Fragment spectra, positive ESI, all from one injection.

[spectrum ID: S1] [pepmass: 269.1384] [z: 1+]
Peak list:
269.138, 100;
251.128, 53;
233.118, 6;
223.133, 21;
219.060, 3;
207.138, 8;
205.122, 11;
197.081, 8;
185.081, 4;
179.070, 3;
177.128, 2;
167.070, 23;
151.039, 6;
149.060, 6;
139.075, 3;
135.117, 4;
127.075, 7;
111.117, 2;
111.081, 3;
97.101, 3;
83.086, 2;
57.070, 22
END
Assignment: The ion is C14H21O5+. Elutes at 861 s.
Peaks:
  269.138 precursor
  251.128 C14H19O4+ (loss of H2O)
  233.118 C14H17O3+ (loss of 2 H2O)
  223.133 C13H19O3+ (loss of CH2O2)
  207.138 C13H19O2+ (loss of CH2O3)
  205.122 C13H17O2+ (loss of CH2O2 + H2O)
  197.081 C10H13O4+ (loss of C4H8O)
  185.081 C9H13O4+ (loss of C5H8O)
  179.070 C10H11O3+ (loss of C4H10O2)
  177.128 C12H17O+ (loss of C2H4O4)
  167.070 C9H11O3+
  151.039 C8H7O3+
  149.060 C9H9O2+
  139.075 C8H11O2+
  135.117 C10H15+
  127.075 C7H11O2+
  111.081 C7H11O+
  97.101 C7H13+
  57.070 C4H9+

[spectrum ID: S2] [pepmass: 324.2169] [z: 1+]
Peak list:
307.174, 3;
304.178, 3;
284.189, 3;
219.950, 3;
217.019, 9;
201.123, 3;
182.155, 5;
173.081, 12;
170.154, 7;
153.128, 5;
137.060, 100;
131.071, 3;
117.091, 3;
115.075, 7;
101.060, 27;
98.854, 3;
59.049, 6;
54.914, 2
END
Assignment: The ion is C18H30NO4+. Likely class: Phenols. Elutes at 884 s.
Peaks:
  182.155 C11H20NO+
  173.081 C8H13O4+
  170.154 C10H20NO+
  153.128 C10H17O+
  137.060 C8H9O2+
  115.075 C6H11O2+
  101.060 C5H9O2+
  59.049 C3H7O+

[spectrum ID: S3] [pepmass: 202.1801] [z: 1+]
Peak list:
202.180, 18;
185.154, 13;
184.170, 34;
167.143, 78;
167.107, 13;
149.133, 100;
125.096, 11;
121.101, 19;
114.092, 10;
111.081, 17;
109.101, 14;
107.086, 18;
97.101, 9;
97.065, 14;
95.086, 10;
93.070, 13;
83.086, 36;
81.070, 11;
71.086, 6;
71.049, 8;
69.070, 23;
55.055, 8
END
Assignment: The ion is C11H24NO2+. Elutes at 834 s.
Peaks:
  202.180 precursor
  185.154 C11H21O2+ (loss of NH3)
  184.170 C11H22NO+ (loss of H2O)
  167.143 C11H19O+ (loss of H2O + NH3)
  149.133 C11H17+ (loss of 2 H2O + NH3)
  125.096 C8H13O+ (loss of C3H11NO)
  121.101 C9H13+ (loss of C2H11NO2)
  114.092 C6H12NO+ (loss of C5H12O)
  111.081 C7H11O+ (loss of C4H13NO)
  109.101 C8H13+ (loss of C3H11NO2)
  107.086 C8H11+ (loss of C3H13NO2)
  97.101 C7H13+
  97.065 C6H9O+
  95.086 C7H11+
  93.070 C7H9+
  83.086 C6H11+
  81.070 C6H9+
  71.086 C5H11+
  71.049 C4H7O+
  69.070 C5H9+
  55.055 C4H7+

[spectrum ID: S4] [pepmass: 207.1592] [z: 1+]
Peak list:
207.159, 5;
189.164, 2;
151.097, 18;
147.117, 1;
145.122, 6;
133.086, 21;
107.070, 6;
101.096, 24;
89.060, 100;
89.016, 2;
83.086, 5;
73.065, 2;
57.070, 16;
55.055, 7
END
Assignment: The ion is C10H23O4+. Likely class: Organooxygen compounds. Elutes at 792 s.
Peaks:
  207.159 precursor
  151.097 C6H15O4+ (loss of C4H8)
  145.122 C8H17O2+ (loss of C2H6O2)
  133.086 C6H13O3+ (loss of C4H10O)
  107.070 C4H11O3+
  101.096 C6H13O+
  89.060 C4H9O2+
  83.086 C6H11+
  57.070 C4H9+
  55.055 C4H7+

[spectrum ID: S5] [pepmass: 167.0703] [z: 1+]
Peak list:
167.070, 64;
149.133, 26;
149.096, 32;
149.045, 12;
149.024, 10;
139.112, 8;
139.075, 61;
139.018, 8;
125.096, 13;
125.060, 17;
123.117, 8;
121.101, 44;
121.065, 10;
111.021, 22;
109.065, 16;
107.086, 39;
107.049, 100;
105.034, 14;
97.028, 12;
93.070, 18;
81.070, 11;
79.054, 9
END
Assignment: The ion is C9H11O3+. Elutes at 842 s.
Peaks:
  167.070 precursor
  139.075 C8H11O2+ (loss of CO)
  125.060 C7H9O2+ (loss of C2H2O)
  121.065 C8H9O+ (loss of CH2O2)
  109.065 C7H9O+ (loss of C2H2O2)
  107.049 C7H7O+ (loss of C2H4O2)
  105.034 C7H5O+ (loss of C2H6O2)
  97.028 C5H5O2+ (loss of C4H6O)
  93.070 C7H9+ (loss of C2H2O3)
  81.070 C6H9+ (loss of C3H2O3)
  79.054 C6H7+ (loss of C3H4O3)

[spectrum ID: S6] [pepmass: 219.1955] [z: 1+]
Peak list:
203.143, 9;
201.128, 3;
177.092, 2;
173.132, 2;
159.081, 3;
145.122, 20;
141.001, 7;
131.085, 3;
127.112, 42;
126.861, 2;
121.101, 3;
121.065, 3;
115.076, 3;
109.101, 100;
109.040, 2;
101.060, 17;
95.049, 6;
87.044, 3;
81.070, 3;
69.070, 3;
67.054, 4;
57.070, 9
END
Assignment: Likely formula C12H26O3 ([M+H]+, ion C12H27O3+). Elutes at 889 s.
Peaks:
  145.122 C8H17O2+ (loss of C4H10O)
  109.101 C8H13+
  101.060 C5H9O2+
  67.054 C5H7+
  57.070 C4H9+

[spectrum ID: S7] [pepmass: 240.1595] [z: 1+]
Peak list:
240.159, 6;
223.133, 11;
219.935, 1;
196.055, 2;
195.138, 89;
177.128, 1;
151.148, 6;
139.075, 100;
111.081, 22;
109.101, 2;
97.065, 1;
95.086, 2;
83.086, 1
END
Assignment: The ion is C13H22NO3+. Elutes at 828 s.
Peaks:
  240.159 precursor
  223.133 C13H19O3+ (loss of NH3)
  195.138 C12H19O2+ (loss of CH3NO)
  151.148 C11H19+ (loss of C2H3NO3)
  139.075 C8H11O2+
  111.081 C7H11O+

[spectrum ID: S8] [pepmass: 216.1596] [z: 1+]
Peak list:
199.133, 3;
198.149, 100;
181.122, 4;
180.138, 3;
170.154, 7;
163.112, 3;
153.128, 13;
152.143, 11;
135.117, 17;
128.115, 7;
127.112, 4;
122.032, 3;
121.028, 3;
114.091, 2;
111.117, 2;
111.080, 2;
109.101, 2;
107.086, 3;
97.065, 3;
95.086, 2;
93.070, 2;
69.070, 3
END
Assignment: Likely formula C11H21NO3 ([M+H]+, ion C11H22NO3+). Elutes at 824 s.
Peaks:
  198.149 C11H20NO2+ (loss of H2O)
  170.154 C10H20NO+ (loss of CH2O2)
  153.128 C10H17O+ (loss of CH5NO2)
  152.143 C10H18N+ (loss of CH2O2 + H2O)
  135.117 C10H15+ (loss of CH7NO3)
Chance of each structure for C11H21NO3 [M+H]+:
  19% 11-amino-11-oxoundecanoic acid, NC(=O)CCCCCCCCCC(=O)O (in silico)
  3% 11-amino-2-oxoundecanoic acid, NCCCCCCCCCC(=O)C(=O)O
  78% other

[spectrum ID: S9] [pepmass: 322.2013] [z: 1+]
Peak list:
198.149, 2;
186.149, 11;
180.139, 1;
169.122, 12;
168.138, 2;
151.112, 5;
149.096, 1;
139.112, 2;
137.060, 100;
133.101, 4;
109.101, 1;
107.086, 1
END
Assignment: The ion is C18H28NO4+. Likely class: Phenols. Elutes at 869 s.
Peaks:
  186.149 C10H20NO2+
  169.122 C10H17O2+
  151.112 C10H15O+
  137.060 C8H9O2+

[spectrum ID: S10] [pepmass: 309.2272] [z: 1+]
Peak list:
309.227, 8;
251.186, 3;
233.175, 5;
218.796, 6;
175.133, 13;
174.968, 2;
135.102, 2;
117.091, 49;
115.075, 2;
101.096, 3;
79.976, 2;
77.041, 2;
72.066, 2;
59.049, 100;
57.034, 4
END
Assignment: Likely formula C15H32O6 ([M+H]+, ion C15H33O6+). Likely class: Organooxygen compounds. Elutes at 794 s.
Peaks:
  309.227 precursor
  233.175 C12H25O4+ (loss of C3H8O2)
  175.133 C9H19O3+
  117.091 C6H13O2+
  59.049 C3H7O+
  57.034 C3H5O+
Chance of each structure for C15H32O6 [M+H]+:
  28% PPG (5), CC(O)COC(C)COC(C)COC(C)COC(C)CO
  8% CC(O)COCC(C)OC(C)COCC(C)OC(C)CO
  4% CC(O)COC(C)COCC(C)OCC(C)OCC(C)O
  3% OCCCOCCCOCCCOCCCOCCCO
  57% other

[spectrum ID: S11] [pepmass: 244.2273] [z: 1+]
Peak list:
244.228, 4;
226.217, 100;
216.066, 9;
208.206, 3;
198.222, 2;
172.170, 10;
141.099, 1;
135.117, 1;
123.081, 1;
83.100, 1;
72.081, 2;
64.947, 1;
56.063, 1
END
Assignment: Likely formula C14H29NO2 ([M+H]+, ion C14H30NO2+). Elutes at 814 s.
Peaks:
  244.228 precursor
  226.217 C14H28NO+ (loss of H2O)
  172.170 C10H22NO+ (loss of C4H8O)

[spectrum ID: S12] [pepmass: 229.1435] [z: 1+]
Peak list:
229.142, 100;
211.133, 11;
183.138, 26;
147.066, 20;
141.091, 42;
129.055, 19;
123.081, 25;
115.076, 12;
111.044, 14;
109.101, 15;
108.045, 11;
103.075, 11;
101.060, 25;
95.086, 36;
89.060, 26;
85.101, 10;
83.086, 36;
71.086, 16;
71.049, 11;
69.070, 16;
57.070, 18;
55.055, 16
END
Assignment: Likely formula C12H20O4 ([M+H]+, ion C12H21O4+). Elutes at 809 s.
Peaks:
  229.142 precursor
  211.133 C12H19O3+ (loss of H2O)
  183.138 C11H19O2+ (loss of CH2O2)
  147.066 C6H11O4+ (loss of C6H10)
  141.091 C8H13O2+ (loss of C4H8O2)
  129.055 C6H9O3+
  123.081 C8H11O+
  115.076 C6H11O2+
  111.044 C6H7O2+
  109.101 C8H13+
  103.075 C5H11O2+
  101.060 C5H9O2+
  95.086 C7H11+
  89.060 C4H9O2+
  85.101 C6H13+
  83.086 C6H11+
  71.086 C5H11+
  71.049 C4H7O+
  69.070 C5H9+
  57.070 C4H9+
  55.055 C4H7+

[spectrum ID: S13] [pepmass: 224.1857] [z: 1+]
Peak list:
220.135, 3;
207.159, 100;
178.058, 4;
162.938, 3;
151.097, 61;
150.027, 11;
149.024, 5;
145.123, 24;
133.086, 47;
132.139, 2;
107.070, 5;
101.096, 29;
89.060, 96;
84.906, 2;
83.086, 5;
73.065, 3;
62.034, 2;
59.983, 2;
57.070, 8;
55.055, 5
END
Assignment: Best structure, with high confidence: Triethylene glycol monobutyl ether, CCCCOCCOCCOCCO (C10H22O4, [M+NH4]+). Likely class: Organooxygen compounds. Elutes at 794 s.
Peaks:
  207.159 C10H23O4+ (loss of NH3)
  151.097 C6H15O4+ from *OCCOCCOCCO
  145.123 C8H17O2+ from *CCOCCOCCCC
  107.070 C4H11O3+ from *OCCOCCO
  101.096 C6H13O+ from *CCOCCCC
  89.060 C4H9O2+ from *CCOCCO
  83.086 C6H11+
  57.070 C4H9+ from *CCCC
  55.055 C4H7+
Chance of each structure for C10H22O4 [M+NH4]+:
  98% Triethylene glycol monobutyl ether, CCCCOCCOCCOCCO
  2% other

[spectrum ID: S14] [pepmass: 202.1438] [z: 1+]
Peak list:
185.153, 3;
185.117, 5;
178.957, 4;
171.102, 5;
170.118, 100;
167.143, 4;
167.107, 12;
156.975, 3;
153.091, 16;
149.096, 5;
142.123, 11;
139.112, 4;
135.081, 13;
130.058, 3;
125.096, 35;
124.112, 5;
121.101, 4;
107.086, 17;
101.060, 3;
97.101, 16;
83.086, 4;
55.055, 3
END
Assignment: Likely formula C10H19NO3 ([M+H]+, ion C10H20NO3+). Likely class: Fatty Acyls. Elutes at 809 s.
Peaks:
  185.117 C10H17O3+ (loss of NH3)
  171.102 C9H15O3+ (loss of CH5N)
  170.118 C9H16NO2+ (loss of CH4O)
  167.107 C10H15O2+ (loss of H2O + NH3)
  153.091 C9H13O2+ (loss of CH7NO)
  149.096 C10H13O+ (loss of 2 H2O + NH3)
  142.123 C8H16NO+ (loss of C2H4O2)
  135.081 C9H11O+ (loss of CH9NO2)
  125.096 C8H13O+ (loss of C2H7NO2)
  124.112 C8H14N+ (loss of C2H6O3)
  121.101 C9H13+ (loss of CH7NO3)
  107.086 C8H11+ (loss of C2H9NO3)
  97.101 C7H13+
  83.086 C6H11+
Chance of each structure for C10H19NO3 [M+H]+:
  42% methyl 9-amino-9-oxononanoate, COC(=O)CCCCCCCC(N)=O
  3% 10-amino-10-oxodecanoic acid, NC(=O)CCCCCCCCC(=O)O
  3% 8-amino-3,6-dimethyl-8-oxooctanoic acid, CC(CCC(C)CC(=O)O)CC(N)=O
  52% other

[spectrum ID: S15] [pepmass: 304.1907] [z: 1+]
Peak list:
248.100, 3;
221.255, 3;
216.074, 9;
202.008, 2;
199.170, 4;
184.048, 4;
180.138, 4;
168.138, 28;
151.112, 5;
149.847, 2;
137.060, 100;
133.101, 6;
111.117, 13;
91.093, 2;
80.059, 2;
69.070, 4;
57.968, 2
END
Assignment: The ion is C18H26NO3+. Likely class: Phenols. Elutes at 882 s.
Peaks:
  199.170 C12H23O2+
  168.138 C10H18NO+
  151.112 C10H15O+
  137.060 C8H9O2+
  133.101 C10H13+
  111.117 C8H15+

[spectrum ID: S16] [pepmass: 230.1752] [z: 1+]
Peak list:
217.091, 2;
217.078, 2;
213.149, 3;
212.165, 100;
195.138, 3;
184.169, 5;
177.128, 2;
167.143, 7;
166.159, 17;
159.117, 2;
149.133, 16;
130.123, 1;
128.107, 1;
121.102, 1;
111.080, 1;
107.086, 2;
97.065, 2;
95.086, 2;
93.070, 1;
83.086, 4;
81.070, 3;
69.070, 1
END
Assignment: Likely formula C12H23NO3 ([M+H]+, ion C12H24NO3+). Likely class: Fatty Acyls. Elutes at 882 s.
Peaks:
  212.165 C12H22NO2+ (loss of H2O)
  184.169 C11H22NO+ (loss of CH2O2)
  167.143 C11H19O+ (loss of CH5NO2)
  166.159 C11H20N+ (loss of CH2O2 + H2O)
  149.133 C11H17+ (loss of CH7NO3)
Chance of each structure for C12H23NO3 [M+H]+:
  21% 12-amino-12-oxododecanoic acid, NC(=O)CCCCCCCCCCC(=O)O (in silico)
  79% other

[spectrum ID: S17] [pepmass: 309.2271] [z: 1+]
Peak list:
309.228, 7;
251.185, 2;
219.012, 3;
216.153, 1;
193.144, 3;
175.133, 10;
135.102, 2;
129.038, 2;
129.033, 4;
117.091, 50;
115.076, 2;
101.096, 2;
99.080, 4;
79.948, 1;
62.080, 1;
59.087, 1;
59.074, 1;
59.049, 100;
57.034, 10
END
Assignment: The ion is C15H33O6+. Likely class: Organooxygen compounds. Elutes at 816 s.
Peaks:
  309.228 precursor
  175.133 C9H19O3+
  117.091 C6H13O2+
  99.080 C6H11O+
  59.049 C3H7O+
  57.034 C3H5O+

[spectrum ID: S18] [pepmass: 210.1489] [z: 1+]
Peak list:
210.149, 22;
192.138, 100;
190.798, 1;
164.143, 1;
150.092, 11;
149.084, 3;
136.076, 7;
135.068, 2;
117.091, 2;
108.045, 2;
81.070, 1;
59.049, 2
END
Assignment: Likely formula C12H19NO2 ([M+H]+, ion C12H20NO2+). Elutes at 857 s.
Peaks:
  210.149 precursor
  192.138 C12H18NO+ (loss of H2O)
  150.092 C9H12NO+ (loss of C3H8O)
  136.076 C8H10NO+ (loss of C4H10O)

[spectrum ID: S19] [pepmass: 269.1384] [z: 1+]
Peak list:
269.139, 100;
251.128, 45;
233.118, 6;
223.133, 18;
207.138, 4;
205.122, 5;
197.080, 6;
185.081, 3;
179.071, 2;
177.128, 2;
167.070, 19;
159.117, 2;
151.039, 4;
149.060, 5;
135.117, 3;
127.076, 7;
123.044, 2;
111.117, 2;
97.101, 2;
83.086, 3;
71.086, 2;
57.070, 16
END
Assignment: The ion is C14H21O5+. Elutes at 888 s.
Peaks:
  269.139 precursor
  251.128 C14H19O4+ (loss of H2O)
  233.118 C14H17O3+ (loss of 2 H2O)
  223.133 C13H19O3+ (loss of CH2O2)
  207.138 C13H19O2+ (loss of CH2O3)
  205.122 C13H17O2+ (loss of CH2O2 + H2O)
  197.080 C10H13O4+ (loss of C4H8O)
  185.081 C9H13O4+ (loss of C5H8O)
  179.071 C10H11O3+ (loss of C4H10O2)
  167.070 C9H11O3+
  151.039 C8H7O3+
  149.060 C9H9O2+
  135.117 C10H15+
  127.076 C7H11O2+
  123.044 C7H7O2+
  97.101 C7H13+
  83.086 C6H11+
  57.070 C4H9+

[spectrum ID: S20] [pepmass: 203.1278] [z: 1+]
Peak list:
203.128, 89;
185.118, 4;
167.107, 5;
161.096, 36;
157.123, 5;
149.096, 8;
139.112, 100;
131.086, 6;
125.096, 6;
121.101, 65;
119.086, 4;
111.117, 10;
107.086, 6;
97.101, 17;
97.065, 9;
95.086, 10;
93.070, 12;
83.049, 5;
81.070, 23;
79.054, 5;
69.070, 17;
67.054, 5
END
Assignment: The ion is C10H19O4+. Likely class: Fatty Acyls. Elutes at 856 s.
Peaks:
  203.128 precursor
  185.118 C10H17O3+ (loss of H2O)
  167.107 C10H15O2+ (loss of 2 H2O)
  157.123 C9H17O2+ (loss of CH2O2)
  149.096 C10H13O+ (loss of 3 H2O)
  139.112 C9H15O+ (loss of CH2O2 + H2O)
  131.086 C10H11+ (loss of H8O4)
  125.096 C8H13O+ (loss of C2H6O3)
  121.101 C9H13+ (loss of CH6O4)
  111.117 C8H15+ (loss of C2H4O4)
  107.086 C8H11+ (loss of C2H8O4)
  97.101 C7H13+
  97.065 C6H9O+
  95.086 C7H11+
  93.070 C7H9+
  83.049 C5H7O+
  81.070 C6H9+
  79.054 C6H7+
  69.070 C5H9+
  67.054 C5H7+

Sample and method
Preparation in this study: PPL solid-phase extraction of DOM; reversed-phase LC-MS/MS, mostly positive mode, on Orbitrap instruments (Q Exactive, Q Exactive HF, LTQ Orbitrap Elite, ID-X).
Method: laboratory 24
Run type: pooled QC
Study: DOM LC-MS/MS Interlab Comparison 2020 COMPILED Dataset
